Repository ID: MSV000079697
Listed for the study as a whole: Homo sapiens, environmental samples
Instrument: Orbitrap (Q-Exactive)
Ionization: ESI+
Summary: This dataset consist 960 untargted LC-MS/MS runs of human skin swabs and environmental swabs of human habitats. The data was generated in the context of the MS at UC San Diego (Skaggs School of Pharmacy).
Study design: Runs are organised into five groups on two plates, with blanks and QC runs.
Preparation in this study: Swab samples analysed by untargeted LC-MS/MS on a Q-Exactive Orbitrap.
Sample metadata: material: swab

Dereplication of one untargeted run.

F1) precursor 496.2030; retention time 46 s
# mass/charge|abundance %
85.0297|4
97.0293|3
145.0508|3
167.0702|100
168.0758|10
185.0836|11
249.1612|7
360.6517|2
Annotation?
Likely formula C20H30O13 ([M+NH4]+, ion C20H34NO13+). Confidence 0.96.
Assigned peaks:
m/z 185.0836 C12H11NO+•
m/z 167.0702 C9H11O3+

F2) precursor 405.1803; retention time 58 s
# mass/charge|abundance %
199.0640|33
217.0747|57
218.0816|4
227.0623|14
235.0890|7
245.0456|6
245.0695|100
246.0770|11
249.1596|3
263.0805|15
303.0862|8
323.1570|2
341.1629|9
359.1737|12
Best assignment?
No confident match or formula.

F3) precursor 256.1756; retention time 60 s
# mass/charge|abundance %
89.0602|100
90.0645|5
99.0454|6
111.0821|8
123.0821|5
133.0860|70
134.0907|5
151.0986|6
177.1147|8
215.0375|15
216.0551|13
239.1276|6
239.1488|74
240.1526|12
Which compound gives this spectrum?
The ion is C10H26NO6+. Another ion of the same compound would help confirm this. Confidence 0.96.
Assigned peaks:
m/z 239.1488 C10H23O6+ (NH3 lost)
m/z 133.0860 C6H13O3+
m/z 89.0602 C4H9O2+

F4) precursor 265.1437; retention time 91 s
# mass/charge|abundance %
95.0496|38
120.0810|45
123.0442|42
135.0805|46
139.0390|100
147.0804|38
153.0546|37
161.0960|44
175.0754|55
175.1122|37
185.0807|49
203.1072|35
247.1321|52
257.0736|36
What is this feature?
Unknown.

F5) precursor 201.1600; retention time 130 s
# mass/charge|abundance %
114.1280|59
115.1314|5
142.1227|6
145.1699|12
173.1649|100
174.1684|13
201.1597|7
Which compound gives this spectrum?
Likely formula C10H20N2O2 ([M+H]+, ion C10H21N2O2+). Confidence 0.99.
Assigned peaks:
m/z 201.1597 precursor
m/z 173.1649 C9H21N2O+ (CO lost)
m/z 145.1699 C8H21N2+ (C2O2 lost)
m/z 142.1227 C8H16NO+ (C2H5NO lost)
m/z 114.1280 C7H16N+ (C3H5NO2 lost)
Structure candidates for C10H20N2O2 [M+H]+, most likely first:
N-[6-[formyl(methyl)amino]hexyl]-N-methylformamide, CN(C=O)CCCCCCN(C)C=O (0.37)
none of these (0.63)

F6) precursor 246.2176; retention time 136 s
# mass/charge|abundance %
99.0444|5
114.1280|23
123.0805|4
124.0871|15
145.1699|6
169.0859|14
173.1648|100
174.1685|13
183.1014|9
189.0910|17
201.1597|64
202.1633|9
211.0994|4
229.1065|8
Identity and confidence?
The ion is C12H28N3O2+. Another ion of the same compound would help confirm this. Confidence 0.94.
Assigned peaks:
m/z 201.1597 C10H21N2O2+ (C2H7N lost)
m/z 173.1648 C9H21N2O+ (C3H7NO lost)
m/z 145.1699 C8H21N2+
m/z 124.0871 C6H10N3+
m/z 114.1280 C7H16N+
m/z 99.0444 C5H7O2+

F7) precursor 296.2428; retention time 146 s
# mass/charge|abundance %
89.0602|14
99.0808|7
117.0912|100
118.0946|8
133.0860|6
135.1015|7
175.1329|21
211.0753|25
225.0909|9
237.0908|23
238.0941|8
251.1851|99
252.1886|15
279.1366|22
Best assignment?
Likely formula C14H30O5 ([M+NH4]+, ion C14H34NO5+). Confidence 0.96.
Assigned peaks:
m/z 251.1851 C12H27O5+ (C2H7N lost)
m/z 135.1015 C6H15O3+
m/z 133.0860 C6H13O3+
m/z 117.0912 C6H13O2+
m/z 99.0808 C6H11O+
m/z 89.0602 C4H9O2+
Structure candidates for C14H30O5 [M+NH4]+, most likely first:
CCOCC(C)OCC(C)OCC(C)OCC(C)O (0.12)
CCOCCCOCCCOCCCOCCCO (in silico) (0.03)
none of these (0.85)

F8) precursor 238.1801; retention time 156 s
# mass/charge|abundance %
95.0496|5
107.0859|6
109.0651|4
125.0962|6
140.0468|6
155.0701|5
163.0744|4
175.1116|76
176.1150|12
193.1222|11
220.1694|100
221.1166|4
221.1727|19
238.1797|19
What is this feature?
Likely formula C14H23NO2 ([M+H]+, ion C14H24NO2+). Confidence 0.96.
Assigned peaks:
m/z 238.1797 precursor
m/z 220.1694 C14H22NO+ (H2O lost)
m/z 193.1222 C12H17O2+ (C2H7N lost)
m/z 175.1116 C12H15O+ (C2H9NO lost)
m/z 125.0962 C8H13O+
m/z 109.0651 C7H9O+
m/z 107.0859 C8H11+
m/z 95.0496 C6H7O+

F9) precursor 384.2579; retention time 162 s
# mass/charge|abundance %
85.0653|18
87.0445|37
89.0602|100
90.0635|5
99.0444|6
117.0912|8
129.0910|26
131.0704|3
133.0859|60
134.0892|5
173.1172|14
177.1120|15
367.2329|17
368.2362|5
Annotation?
Likely formula C17H34O8 ([M+NH4]+, ion C17H38NO8+). Confidence 0.95.
Assigned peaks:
m/z 367.2329 C17H35O8+ (NH3 lost)
m/z 177.1120 C8H17O4+
m/z 173.1172 C9H17O3+
m/z 133.0859 C6H13O3+
m/z 129.0910 C7H13O2+
m/z 117.0912 C6H13O2+
m/z 99.0444 C5H7O2+
m/z 89.0602 C4H9O2+
m/z 87.0445 C4H7O2+
m/z 85.0653 C5H9O+
Structure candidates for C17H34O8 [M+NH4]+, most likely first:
C=CCOCCOCCOCCOCCOCCOCCOCCO (0.25)
1,4,7,10,13,16,19,22-octaoxacyclopentacosane, C1COCCOCCOCCOCCOCCOCCOCCOC1 (0.05)
none of these (0.70)

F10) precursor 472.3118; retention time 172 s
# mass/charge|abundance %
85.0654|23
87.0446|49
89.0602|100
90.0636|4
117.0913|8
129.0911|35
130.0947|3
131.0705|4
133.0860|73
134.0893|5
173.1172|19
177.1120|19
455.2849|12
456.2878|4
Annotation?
Likely formula C21H42O10 ([M+NH4]+, ion C21H46NO10+). Confidence 0.96.
Assigned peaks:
m/z 455.2849 C21H43O10+ (NH3 lost)
m/z 177.1120 C8H17O4+
m/z 173.1172 C9H17O3+
m/z 133.0860 C6H13O3+
m/z 129.0911 C7H13O2+
m/z 117.0913 C6H13O2+
m/z 89.0602 C4H9O2+
m/z 87.0446 C4H7O2+
m/z 85.0654 C5H9O+
Structure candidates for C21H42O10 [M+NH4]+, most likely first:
C=CCOCCOCCOCCOCCOCCOCCOCCOCCOCCO (0.46)
none of these (0.54)

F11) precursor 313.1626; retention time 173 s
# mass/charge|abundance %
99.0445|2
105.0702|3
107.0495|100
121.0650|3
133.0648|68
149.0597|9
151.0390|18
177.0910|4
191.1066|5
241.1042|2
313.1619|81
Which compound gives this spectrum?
Likely formula C14H26O6 ([M+Na]+, ion C14H26NaO6+). Class: Fatty Acyls. Another ion of the same compound would help confirm this. Confidence 0.93.
Assigned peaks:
m/z 313.1619 precursor
m/z 191.1066 C12H15O2+
m/z 151.0390 C8H7O3+
m/z 149.0597 C9H9O2+
m/z 133.0648 C9H9O+
m/z 107.0495 C7H7O+

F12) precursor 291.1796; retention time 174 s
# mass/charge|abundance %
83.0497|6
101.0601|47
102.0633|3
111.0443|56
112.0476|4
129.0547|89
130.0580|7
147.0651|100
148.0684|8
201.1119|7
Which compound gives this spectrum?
Likely formula C14H26O6 ([M+H]+, ion C14H27O6+). Confidence 0.99.
Assigned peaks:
m/z 201.1119 C10H17O4+ (C4H10O2 lost)
m/z 147.0651 C6H11O4+
m/z 129.0547 C6H9O3+
m/z 111.0443 C6H7O2+
m/z 101.0601 C5H9O2+
m/z 83.0497 C5H7O+

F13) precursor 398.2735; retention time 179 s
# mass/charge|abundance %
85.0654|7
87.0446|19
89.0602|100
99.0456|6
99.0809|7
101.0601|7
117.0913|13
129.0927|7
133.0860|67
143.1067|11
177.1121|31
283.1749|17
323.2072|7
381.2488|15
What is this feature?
Likely formula C18H36O8 ([M+NH4]+, ion C18H40NO8+). Confidence 0.90.
Assigned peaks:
m/z 381.2488 C18H37O8+ (NH3 lost)
m/z 323.2072 C15H31O7+ (C3H9NO lost)
m/z 283.1749 C12H27O7+
m/z 177.1121 C8H17O4+
m/z 143.1067 C8H15O2+
m/z 133.0860 C6H13O3+
m/z 117.0913 C6H13O2+
m/z 101.0601 C5H9O2+
m/z 99.0809 C6H11O+
m/z 89.0602 C4H9O2+
m/z 87.0446 C4H7O2+
m/z 85.0654 C5H9O+

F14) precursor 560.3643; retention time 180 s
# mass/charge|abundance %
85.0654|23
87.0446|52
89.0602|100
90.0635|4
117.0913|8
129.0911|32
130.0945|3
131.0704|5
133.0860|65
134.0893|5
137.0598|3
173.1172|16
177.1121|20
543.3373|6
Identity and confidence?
Likely formula C25H50O12 ([M+NH4]+, ion C25H54NO12+). Confidence 0.95.
Assigned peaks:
m/z 543.3373 C25H51O12+ (NH3 lost)
m/z 177.1121 C8H17O4+
m/z 173.1172 C9H17O3+
m/z 133.0860 C6H13O3+
m/z 131.0704 C6H11O3+
m/z 129.0911 C7H13O2+
m/z 117.0913 C6H13O2+
m/z 89.0602 C4H9O2+
m/z 87.0446 C4H7O2+
m/z 85.0654 C5H9O+
Structure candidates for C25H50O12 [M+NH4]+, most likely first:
C=CCOCCOCCOCCOCCOCCOCCOCCOCCOCCOCCOCCO (0.44)
CC(C)(C)OC(=O)CCOCCOCCOCCOCCOCCOCCOCCOCCOCCO (0.05)
C=C(C)OCCOCCOCCOCCOCCOCCOCCOCCOCCOCCOCCO (in silico) (0.03)
none of these (0.48)

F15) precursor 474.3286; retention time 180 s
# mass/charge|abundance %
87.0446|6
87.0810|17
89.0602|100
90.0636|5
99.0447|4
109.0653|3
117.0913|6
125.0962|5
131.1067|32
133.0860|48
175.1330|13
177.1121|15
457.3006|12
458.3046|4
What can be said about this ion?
Likely formula C21H44O10 ([M+NH4]+, ion C21H48NO10+). Confidence 0.98.
Assigned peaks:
m/z 457.3006 C21H45O10+ (NH3 lost)
m/z 177.1121 C8H17O4+
m/z 175.1330 C9H19O3+
m/z 133.0860 C6H13O3+
m/z 131.1067 C7H15O2+
m/z 125.0962 C8H13O+
m/z 117.0913 C6H13O2+
m/z 89.0602 C4H9O2+
m/z 87.0810 C5H11O+
m/z 87.0446 C4H7O2+
Structure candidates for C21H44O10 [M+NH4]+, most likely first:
CCCOCCOCCOCCOCCOCCOCCOCCOCCOCCO (0.44)
CC(C)OCCOCCOCCOCCOCCOCCOCCOCCOCCO (0.14)
CC(C)C(O)COCCOCCOCCOCCOCCOCCOCCOCCO (0.04)
none of these (0.38)

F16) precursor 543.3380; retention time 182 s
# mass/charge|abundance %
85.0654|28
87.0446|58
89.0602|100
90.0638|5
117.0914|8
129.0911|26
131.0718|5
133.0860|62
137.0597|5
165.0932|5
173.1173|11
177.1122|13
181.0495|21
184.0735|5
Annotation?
The ion is C25H51O12+. Confidence 0.95.
Assigned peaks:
m/z 181.0495 C9H9O4+
m/z 177.1122 C8H17O4+
m/z 173.1173 C9H17O3+
m/z 137.0597 C8H9O2+
m/z 133.0860 C6H13O3+
m/z 129.0911 C7H13O2+
m/z 117.0914 C6H13O2+
m/z 89.0602 C4H9O2+
m/z 87.0446 C4H7O2+
m/z 85.0654 C5H9O+

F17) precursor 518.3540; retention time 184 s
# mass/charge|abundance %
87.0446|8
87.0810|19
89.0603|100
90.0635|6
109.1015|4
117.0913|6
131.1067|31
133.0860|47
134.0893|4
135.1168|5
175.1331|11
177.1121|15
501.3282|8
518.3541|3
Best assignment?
Likely formula C23H48O11 ([M+NH4]+, ion C23H52NO11+). Confidence 0.97.
Assigned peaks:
m/z 518.3541 precursor
m/z 501.3282 C23H49O11+ (NH3 lost)
m/z 177.1121 C8H17O4+
m/z 175.1331 C9H19O3+
m/z 135.1168 C10H15+
m/z 133.0860 C6H13O3+
m/z 131.1067 C7H15O2+
m/z 117.0913 C6H13O2+
m/z 109.1015 C8H13+
m/z 89.0603 C4H9O2+
m/z 87.0810 C5H11O+
m/z 87.0446 C4H7O2+
Structure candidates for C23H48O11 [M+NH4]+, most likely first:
CCCOCCOCCOCCOCCOCCOCCOCCOCCOCCOCCO (0.22)
CC(C)OCCOCCOCCOCCOCCOCCOCCOCCOCCOCCO (0.18)
none of these (0.60)

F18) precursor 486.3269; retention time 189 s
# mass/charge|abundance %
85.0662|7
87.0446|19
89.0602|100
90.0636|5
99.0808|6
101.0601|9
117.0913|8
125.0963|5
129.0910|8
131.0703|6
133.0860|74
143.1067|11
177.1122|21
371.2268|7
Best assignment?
Likely formula C22H44O10 ([M+NH4]+, ion C22H48NO10+). Class: Organooxygen compounds. Confidence 0.71.
Assigned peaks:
m/z 371.2268 C16H35O9+
m/z 177.1122 C8H17O4+
m/z 143.1067 C8H15O2+
m/z 133.0860 C6H13O3+
m/z 131.0703 C6H11O3+
m/z 129.0910 C7H13O2+
m/z 125.0963 C8H13O+
m/z 117.0913 C6H13O2+
m/z 101.0601 C5H9O2+
m/z 99.0808 C6H11O+
m/z 89.0602 C4H9O2+
m/z 87.0446 C4H7O2+

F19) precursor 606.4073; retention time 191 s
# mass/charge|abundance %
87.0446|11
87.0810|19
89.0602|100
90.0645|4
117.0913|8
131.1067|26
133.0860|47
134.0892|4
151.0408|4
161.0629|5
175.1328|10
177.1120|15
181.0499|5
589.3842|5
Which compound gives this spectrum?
Likely formula C27H56O13 ([M+NH4]+, ion C27H60NO13+). Class: Organooxygen compounds. Confidence 0.99.
Assigned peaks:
m/z 181.0499 C9H9O4+
m/z 177.1120 C8H17O4+
m/z 175.1328 C9H19O3+
m/z 133.0860 C6H13O3+
m/z 131.1067 C7H15O2+
m/z 117.0913 C6H13O2+
m/z 89.0602 C4H9O2+
m/z 87.0810 C5H11O+
m/z 87.0446 C4H7O2+
Structure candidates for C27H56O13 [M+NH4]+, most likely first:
CCCOCCOCCOCCOCCOCCOCCOCCOCCOCCOCCOCCOCCO (0.28)
CC(C)OCCOCCOCCOCCOCCOCCOCCOCCOCCOCCOCCOCCO (0.24)
none of these (0.48)

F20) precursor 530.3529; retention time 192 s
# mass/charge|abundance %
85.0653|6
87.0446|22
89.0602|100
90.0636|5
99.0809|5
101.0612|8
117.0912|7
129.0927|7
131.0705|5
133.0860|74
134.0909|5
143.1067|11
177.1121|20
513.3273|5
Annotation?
Likely formula C24H48O11 ([M+NH4]+, ion C24H52NO11+). Confidence 0.95.
Assigned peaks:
m/z 513.3273 C24H49O11+ (NH3 lost)
m/z 177.1121 C8H17O4+
m/z 143.1067 C8H15O2+
m/z 133.0860 C6H13O3+
m/z 131.0705 C6H11O3+
m/z 117.0912 C6H13O2+
m/z 99.0809 C6H11O+
m/z 89.0602 C4H9O2+
m/z 87.0446 C4H7O2+
m/z 85.0653 C5H9O+

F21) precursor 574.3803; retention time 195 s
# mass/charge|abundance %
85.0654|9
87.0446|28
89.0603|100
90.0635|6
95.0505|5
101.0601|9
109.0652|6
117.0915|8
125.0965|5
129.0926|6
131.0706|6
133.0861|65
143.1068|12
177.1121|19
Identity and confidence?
Likely formula C26H52O12 ([M+NH4]+, ion C26H56NO12+). Confidence 0.93.
Assigned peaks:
m/z 177.1121 C8H17O4+
m/z 143.1068 C8H15O2+
m/z 133.0861 C6H13O3+
m/z 131.0706 C6H11O3+
m/z 125.0965 C8H13O+
m/z 117.0915 C6H13O2+
m/z 109.0652 C7H9O+
m/z 101.0601 C5H9O2+
m/z 89.0603 C4H9O2+
m/z 87.0446 C4H7O2+
m/z 85.0654 C5H9O+

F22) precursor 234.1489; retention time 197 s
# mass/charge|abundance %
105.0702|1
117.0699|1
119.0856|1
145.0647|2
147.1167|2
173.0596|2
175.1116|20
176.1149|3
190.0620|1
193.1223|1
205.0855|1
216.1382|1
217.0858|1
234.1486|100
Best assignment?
The ion is C14H20NO2+. Confidence 1.00.
Assigned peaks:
m/z 234.1486 precursor
m/z 216.1382 C14H18NO+ (H2O lost)
m/z 175.1116 C12H15O+ (C2H5NO lost)
m/z 147.1167 C11H15+ (C3H5NO2 lost)
m/z 145.0647 C10H9O+ (C4H11NO lost)
m/z 119.0856 C9H11+
m/z 105.0702 C8H9+

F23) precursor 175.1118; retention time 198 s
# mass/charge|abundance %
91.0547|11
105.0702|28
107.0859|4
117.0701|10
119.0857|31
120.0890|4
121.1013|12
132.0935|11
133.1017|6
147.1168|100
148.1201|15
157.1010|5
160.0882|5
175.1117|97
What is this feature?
The ion is C12H15O+. Confidence 1.00. Co-elutes with F22, which gives this ion as a fragment: possibly formed in the source.
Assigned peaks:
m/z 175.1117 precursor
m/z 157.1010 C12H13+ (H2O lost)
m/z 147.1168 C11H15+ (CO lost)
m/z 133.1017 C10H13+ (C2H2O lost)
m/z 132.0935 C10H12+•
m/z 121.1013 C9H13+ (C3H2O lost)
m/z 119.0857 C9H11+ (C3H4O lost)
m/z 117.0701 C9H9+ (C3H6O lost)
m/z 107.0859 C8H11+ (C4H4O lost)
m/z 105.0702 C8H9+ (C4H6O lost)
m/z 91.0547 C7H7+ (C5H8O lost)

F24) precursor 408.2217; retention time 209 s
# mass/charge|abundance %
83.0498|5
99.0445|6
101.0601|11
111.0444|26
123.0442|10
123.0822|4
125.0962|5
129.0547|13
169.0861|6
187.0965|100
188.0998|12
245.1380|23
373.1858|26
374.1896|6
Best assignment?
Likely formula C18H30O9 ([M+NH4]+, ion C18H34NO9+). Confidence 0.96.
Assigned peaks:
m/z 373.1858 C18H29O8+ (H2O + NH3 lost)
m/z 245.1380 C12H21O5+
m/z 187.0965 C9H15O4+
m/z 169.0861 C9H13O3+
m/z 129.0547 C6H9O3+
m/z 125.0962 C8H13O+
m/z 123.0442 C7H7O2+
m/z 111.0444 C6H7O2+
m/z 101.0601 C5H9O2+
m/z 99.0445 C5H7O2+
m/z 83.0498 C5H7O+
Structure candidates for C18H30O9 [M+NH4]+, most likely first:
CC(COC(=O)CCCCC(=O)O)OCC(C)OC(=O)CCCCC(=O)O (0.19)
CC(COCC(C)OC(=O)CCCCC(=O)O)OC(=O)CCCCC(=O)O (in silico) (0.08)
none of these (0.73)

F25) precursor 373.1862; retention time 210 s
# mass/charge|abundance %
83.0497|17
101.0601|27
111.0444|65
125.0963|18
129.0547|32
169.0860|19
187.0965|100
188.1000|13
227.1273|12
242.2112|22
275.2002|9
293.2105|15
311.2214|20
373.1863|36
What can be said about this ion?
The ion is C18H29O8+. Confidence 0.96.
Assigned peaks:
m/z 373.1863 precursor
m/z 227.1273 C12H19O4+
m/z 187.0965 C9H15O4+
m/z 169.0860 C9H13O3+
m/z 129.0547 C6H9O3+
m/z 125.0963 C8H13O+
m/z 111.0444 C6H7O2+
m/z 101.0601 C5H9O2+
m/z 83.0497 C5H7O+

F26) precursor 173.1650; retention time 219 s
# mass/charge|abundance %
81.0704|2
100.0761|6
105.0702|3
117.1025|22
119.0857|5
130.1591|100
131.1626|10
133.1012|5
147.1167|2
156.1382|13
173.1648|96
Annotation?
Likely formula C9H20N2O ([M+H]+, ion C9H21N2O+). Confidence 0.98.
Assigned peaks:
m/z 173.1648 precursor
m/z 156.1382 C9H18NO+ (NH3 lost)
m/z 130.1591 C8H20N+ (HNCO lost)
m/z 117.1025 C5H13N2O+ (C4H8 lost)
m/z 100.0761 C5H10NO+ (C4H11N lost)
Structure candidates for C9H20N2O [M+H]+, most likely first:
1,1-dibutylurea, CCCCN(CCCC)C(N)=O (0.46)
none of these (0.54)

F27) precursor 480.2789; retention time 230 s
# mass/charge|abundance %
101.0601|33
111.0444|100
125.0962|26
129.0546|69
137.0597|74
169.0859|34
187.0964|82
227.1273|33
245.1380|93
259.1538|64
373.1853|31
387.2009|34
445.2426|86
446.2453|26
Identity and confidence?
Likely formula C22H38O10 ([M+NH4]+, ion C22H42NO10+). Confidence 0.96.
Assigned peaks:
m/z 445.2426 C22H37O9+ (H2O + NH3 lost)
m/z 387.2009 C19H31O8+ (C3H11NO2 lost)
m/z 259.1538 C13H23O5+
m/z 245.1380 C12H21O5+
m/z 227.1273 C12H19O4+
m/z 187.0964 C9H15O4+
m/z 169.0859 C9H13O3+
m/z 137.0597 C8H9O2+
m/z 129.0546 C6H9O3+
m/z 125.0962 C8H13O+
m/z 111.0444 C6H7O2+
m/z 101.0601 C5H9O2+

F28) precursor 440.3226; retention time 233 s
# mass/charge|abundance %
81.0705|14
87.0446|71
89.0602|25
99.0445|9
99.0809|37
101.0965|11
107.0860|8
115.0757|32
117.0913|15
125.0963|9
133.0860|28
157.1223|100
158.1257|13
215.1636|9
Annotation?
Likely formula C21H42O8 ([M+NH4]+, ion C21H46NO8+). Class: Organooxygen compounds. Confidence 0.94.
Assigned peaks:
m/z 215.1636 C12H23O3+
m/z 157.1223 C9H17O2+
m/z 133.0860 C6H13O3+
m/z 125.0963 C8H13O+
m/z 117.0913 C6H13O2+
m/z 115.0757 C6H11O2+
m/z 107.0860 C8H11+
m/z 101.0965 C6H13O+
m/z 99.0809 C6H11O+
m/z 99.0445 C5H7O2+
m/z 89.0602 C4H9O2+
m/z 87.0446 C4H7O2+
m/z 81.0705 C6H9+
Structure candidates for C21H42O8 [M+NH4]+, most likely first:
C=CCOCC(C)OCC(C)OCC(C)OCC(C)OCCOCCOCCO (in silico) (0.20)
none of these (0.80)

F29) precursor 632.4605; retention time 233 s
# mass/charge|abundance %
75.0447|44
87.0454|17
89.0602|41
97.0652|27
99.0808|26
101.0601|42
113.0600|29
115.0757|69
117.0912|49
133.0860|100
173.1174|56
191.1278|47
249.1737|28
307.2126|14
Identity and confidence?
The ion is C30H66NO12+. Confidence 0.96.
Assigned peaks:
m/z 307.2126 C15H31O6+
m/z 249.1737 C15H23NO2+•
m/z 191.1278 C9H19O4+
m/z 173.1174 C9H17O3+
m/z 133.0860 C6H13O3+
m/z 117.0912 C6H13O2+
m/z 115.0757 C6H11O2+
m/z 113.0600 C6H9O2+
m/z 101.0601 C5H9O2+
m/z 99.0808 C6H11O+
m/z 97.0652 C6H9O+
m/z 89.0602 C4H9O2+
m/z 75.0447 C3H7O2+

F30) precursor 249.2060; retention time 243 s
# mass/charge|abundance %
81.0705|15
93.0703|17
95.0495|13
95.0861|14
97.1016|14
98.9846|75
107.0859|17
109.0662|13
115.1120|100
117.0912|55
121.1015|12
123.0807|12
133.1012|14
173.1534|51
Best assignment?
Likely formula C13H28O4 ([M+H]+, ion C13H29O4+). Confidence 0.92.
Assigned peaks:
m/z 173.1534 C10H21O2+ (C3H8O2 lost)
m/z 133.1012 C10H13+
m/z 123.0807 C8H11O+
m/z 121.1015 C9H13+
m/z 117.0912 C6H13O2+
m/z 115.1120 C7H15O+
m/z 107.0859 C8H11+
m/z 97.1016 C7H13+
m/z 95.0861 C7H11+
m/z 95.0495 C6H7O+
m/z 93.0703 C7H9+
m/z 81.0705 C6H9+

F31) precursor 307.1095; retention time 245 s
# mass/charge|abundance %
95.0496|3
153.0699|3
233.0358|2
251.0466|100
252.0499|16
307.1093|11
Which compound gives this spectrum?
Likely formula C16H19O4P ([M+H]+, ion C16H20O4P+). Confidence 0.97.
Assigned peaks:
m/z 307.1093 precursor
m/z 251.0466 C12H12O4P+ (C4H8 lost)
Structure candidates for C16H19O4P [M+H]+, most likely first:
butyl diphenyl phosphate, CCCCOP(=O)(Oc1ccccc1)Oc1ccccc1 (0.37)
butan-2-yl diphenyl phosphate, CCC(C)OP(=O)(Oc1ccccc1)Oc1ccccc1 (0.06)
none of these (0.57)

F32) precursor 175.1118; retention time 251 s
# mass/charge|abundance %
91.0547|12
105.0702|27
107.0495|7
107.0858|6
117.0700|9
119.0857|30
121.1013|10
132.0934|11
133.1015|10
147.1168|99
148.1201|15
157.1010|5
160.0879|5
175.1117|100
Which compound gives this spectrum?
The ion is C12H15O+. Confidence 1.00.
Assigned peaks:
m/z 175.1117 precursor
m/z 157.1010 C12H13+ (H2O lost)
m/z 147.1168 C11H15+ (CO lost)
m/z 133.1015 C10H13+ (C2H2O lost)
m/z 132.0934 C10H12+•
m/z 121.1013 C9H13+ (C3H2O lost)
m/z 119.0857 C9H11+ (C3H4O lost)
m/z 117.0700 C9H9+ (C3H6O lost)
m/z 107.0858 C8H11+ (C4H4O lost)
m/z 107.0495 C7H7O+ (C5H8 lost)
m/z 105.0702 C8H9+ (C4H6O lost)
m/z 91.0547 C7H7+ (C5H8O lost)

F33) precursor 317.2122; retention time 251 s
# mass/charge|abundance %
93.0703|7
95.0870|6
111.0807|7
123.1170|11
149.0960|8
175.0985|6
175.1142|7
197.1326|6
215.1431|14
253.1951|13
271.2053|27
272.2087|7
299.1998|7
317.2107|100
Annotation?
The ion is C20H29O3+. Class: Prenol lipids. Confidence 1.00.
Assigned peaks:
m/z 317.2107 precursor
m/z 299.1998 C20H27O2+ (H2O lost)
m/z 271.2053 C19H27O+ (CH2O2 lost)
m/z 253.1951 C19H25+ (CH2O2 + H2O lost)
m/z 215.1431 C15H19O+
m/z 197.1326 C15H17+
m/z 149.0960 C10H13O+
m/z 123.1170 C9H15+
m/z 111.0807 C7H11O+
m/z 93.0703 C7H9+
